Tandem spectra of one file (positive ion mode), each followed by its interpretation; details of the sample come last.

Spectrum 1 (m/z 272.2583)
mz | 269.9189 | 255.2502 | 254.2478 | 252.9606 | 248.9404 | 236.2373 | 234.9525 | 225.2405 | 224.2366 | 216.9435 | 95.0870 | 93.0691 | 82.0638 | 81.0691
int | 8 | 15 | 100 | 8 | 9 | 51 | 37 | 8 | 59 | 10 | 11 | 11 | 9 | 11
ion | - | - | C16H32NO+ | - | - | C16H30N+ | - | - | C15H30N+ | - | - | C7H9+ | - | C6H9+
C16H34NO2+; most likely C16H33NO2 as [M+H]+. No structure assigned. (p = 0.93). RT 5.5 min.

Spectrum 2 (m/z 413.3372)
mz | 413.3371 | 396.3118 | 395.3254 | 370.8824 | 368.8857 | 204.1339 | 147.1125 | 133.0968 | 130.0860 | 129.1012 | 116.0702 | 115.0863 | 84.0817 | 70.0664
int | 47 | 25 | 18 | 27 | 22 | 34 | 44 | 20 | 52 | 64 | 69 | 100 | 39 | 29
ion | C23H45N2O4+ (precursor) | C23H42NO4+ | C23H43N2O3+ | - | - | - | C6H15N2O2+ | C5H13N2O2+ | C6H12NO2+ | C6H13N2O+ | C5H10NO2+ | C5H11N2O+ | C5H10N+ | -
C23H45N2O4+; most likely C23H44N2O4 as [M+H]+. No structure assigned. (p = 0.96). RT 5.6 min.
Structure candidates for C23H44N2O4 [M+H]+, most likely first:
4% CCCCCCCCC(=O)CCCCCCCCC(=O)NC(CCCN)C(=O)O (in silico)
3% CCCCCCCCCC(=O)CCCCCCCC(=O)NC(CCCN)C(=O)O (in silico)
93% none of these

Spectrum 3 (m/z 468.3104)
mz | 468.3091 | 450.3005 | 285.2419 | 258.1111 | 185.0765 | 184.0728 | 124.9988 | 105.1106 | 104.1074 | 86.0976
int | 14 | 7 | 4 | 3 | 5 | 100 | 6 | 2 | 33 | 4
ion | C22H47NO7P+ (precursor) | - | C17H33O3+ | - | - | C5H15NO4P+ | C2H6O4P+ | - | C5H14NO+ | -
Composition C22H47NO7P+; not identified further. (p = 1.00). RT 5.9 min.

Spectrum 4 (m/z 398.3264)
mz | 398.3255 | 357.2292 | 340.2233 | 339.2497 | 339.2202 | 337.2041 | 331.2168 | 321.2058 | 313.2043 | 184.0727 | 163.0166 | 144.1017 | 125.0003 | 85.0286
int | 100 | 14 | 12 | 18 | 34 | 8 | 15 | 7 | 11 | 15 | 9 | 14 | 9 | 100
ion | C23H44NO4+ (precursor) | - | - | - | - | - | - | - | - | C9H12O4+• | - | C7H14NO2+ | - | C4H5O2+
Composition C23H44NO4+; not identified further. (p = 0.99). RT 6.4 min.

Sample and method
Organism or sample type: Mus musculus
Acquired on: impact
Preparation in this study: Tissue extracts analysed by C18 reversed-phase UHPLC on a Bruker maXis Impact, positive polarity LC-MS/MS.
Method: C18 RP-UHPLC positive maXis Impact
Treatment: GBS colonization
Material: cervix
